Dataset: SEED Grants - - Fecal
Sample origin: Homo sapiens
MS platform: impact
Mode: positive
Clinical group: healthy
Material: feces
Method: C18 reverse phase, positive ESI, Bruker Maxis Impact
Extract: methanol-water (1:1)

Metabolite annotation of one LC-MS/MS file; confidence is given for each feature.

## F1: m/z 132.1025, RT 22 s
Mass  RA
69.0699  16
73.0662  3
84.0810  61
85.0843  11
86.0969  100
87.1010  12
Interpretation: Peaks explained: 86.0969 C5H12N+, 84.0810 C5H10N+, 69.0699 C5H9+. Likely formula C6H13NO2 ([M+H]+, ion C6H14NO2+). Estimated probability 1.00.
Candidates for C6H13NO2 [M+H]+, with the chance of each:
Leucine, CC(C)CC(N)C(=O)O (0.06)
Isoleucine, CCC(C)C(N)C(=O)O (0.05)
other (0.89)

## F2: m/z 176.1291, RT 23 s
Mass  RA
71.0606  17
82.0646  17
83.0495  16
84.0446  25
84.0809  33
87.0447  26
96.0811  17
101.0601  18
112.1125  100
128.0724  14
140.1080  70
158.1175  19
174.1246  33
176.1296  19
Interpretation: Main product ions: 140.1080 C8H14NO+, 112.1125 C7H14N+, 84.0809 C5H10N+. Likely formula C8H17NO3 ([M+H]+, ion C8H18NO3+). Estimated probability 0.96.

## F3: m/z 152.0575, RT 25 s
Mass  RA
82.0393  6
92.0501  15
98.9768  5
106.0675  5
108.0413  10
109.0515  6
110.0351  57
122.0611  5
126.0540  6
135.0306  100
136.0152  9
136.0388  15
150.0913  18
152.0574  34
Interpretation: Ion formula C5H6N5O+; adduct and structure open. Estimated probability 1.00.

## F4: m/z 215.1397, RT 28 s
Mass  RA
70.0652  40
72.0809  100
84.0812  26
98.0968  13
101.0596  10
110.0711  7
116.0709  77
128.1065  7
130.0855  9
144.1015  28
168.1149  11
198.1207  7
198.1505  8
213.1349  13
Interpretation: Likely formula C10H18N2O3 ([M+H]+, ion C10H19N2O3+). Likely class: Carboxylic acids and derivatives. Estimated probability 0.98.
Candidates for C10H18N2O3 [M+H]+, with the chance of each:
Valylproline, CC(C)C(N)C(=O)N1CCCC1C(=O)O (0.18)
other (0.82)

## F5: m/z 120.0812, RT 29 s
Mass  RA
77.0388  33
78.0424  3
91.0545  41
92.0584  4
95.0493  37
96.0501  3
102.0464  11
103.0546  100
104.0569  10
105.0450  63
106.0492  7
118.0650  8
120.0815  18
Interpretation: Main product ions: 103.0546 C8H7+, 91.0545 C7H7+, 77.0388 C6H5+. Ion formula C8H10N+; adduct and structure open. May be an in-source fragment. Estimated probability 1.00.

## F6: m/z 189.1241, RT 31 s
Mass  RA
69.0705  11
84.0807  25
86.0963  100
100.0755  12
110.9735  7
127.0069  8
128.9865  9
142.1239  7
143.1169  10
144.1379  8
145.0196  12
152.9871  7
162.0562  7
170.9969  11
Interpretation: Likely formula C8H16N2O3 ([M+H]+, ion C8H17N2O3+). Estimated probability 0.99.
Candidates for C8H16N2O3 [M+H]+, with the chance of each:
Gly-Ile, CCC(C)C(NC(=O)CN)C(=O)O (0.10)
other (0.90)

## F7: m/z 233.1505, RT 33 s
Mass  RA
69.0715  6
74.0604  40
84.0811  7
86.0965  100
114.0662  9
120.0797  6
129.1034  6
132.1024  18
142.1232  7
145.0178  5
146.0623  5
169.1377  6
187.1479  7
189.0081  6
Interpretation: Peaks explained: 142.1232 C8H16NO+, 132.1024 C6H14NO2+, 129.1034 C6H13N2O+, 86.0965 C5H12N+, 84.0811 C5H10N+, 74.0604 C3H8NO+. Likely formula C10H20N2O4 ([M+H]+, ion C10H21N2O4+). Estimated probability 0.95.
Candidates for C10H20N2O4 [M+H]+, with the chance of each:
Thr-Ile, CCC(C)C(NC(=O)C(N)C(C)O)C(=O)O (0.18)
Threonylleucine, CC(C)CC(NC(=O)C(N)C(C)O)C(=O)O (0.06)
other (0.76)

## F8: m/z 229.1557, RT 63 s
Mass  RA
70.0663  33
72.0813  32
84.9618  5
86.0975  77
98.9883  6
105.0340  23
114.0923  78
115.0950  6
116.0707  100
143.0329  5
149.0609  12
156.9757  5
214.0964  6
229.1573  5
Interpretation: Fragments: 116.0707 C5H10NO2+, 114.0923 C6H12NO+, 86.0975 C5H12N+. Likely formula C11H20N2O3 ([M+H]+, ion C11H21N2O3+). Estimated probability 0.95.
Candidates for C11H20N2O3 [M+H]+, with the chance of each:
Leucylproline, CC(C)CC(N)C(=O)N1CCCC1C(=O)O (0.23)
CC=C(NC(=O)C(N)CC(C)C)C(=O)OC (in silico) (0.06)
H-Ile-Pro-OH, CCC(C)C(N)C(=O)N1CCCC1C(=O)O (0.05)
other (0.66)

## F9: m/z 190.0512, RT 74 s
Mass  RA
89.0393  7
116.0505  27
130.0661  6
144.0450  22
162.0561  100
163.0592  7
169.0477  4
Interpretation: Kynurenic acid, C10H7NO3, [M+H]+, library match (level 2). SMILES O=C(O)c1cc(=O)c2ccccc2[nH]1

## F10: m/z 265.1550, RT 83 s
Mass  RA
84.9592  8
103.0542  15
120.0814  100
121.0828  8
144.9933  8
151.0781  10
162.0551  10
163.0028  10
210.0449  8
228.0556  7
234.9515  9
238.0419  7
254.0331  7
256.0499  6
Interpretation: Fragment formulas: 162.0551 C9H8NO2+, 120.0814 C8H10N+, 103.0542 C8H7+. Likely formula C14H20N2O3 ([M+H]+, ion C14H21N2O3+). Estimated probability 0.94.

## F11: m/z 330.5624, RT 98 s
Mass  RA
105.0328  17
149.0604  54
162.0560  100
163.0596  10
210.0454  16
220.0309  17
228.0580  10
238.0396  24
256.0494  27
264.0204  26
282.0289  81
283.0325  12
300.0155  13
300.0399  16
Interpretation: Unknown.

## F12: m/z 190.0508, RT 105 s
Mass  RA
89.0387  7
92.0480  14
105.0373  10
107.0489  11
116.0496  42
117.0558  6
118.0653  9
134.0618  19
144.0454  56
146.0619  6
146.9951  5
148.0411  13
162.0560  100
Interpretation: Ion formula C10H8NO3+; adduct and structure open. Estimated probability 1.00.
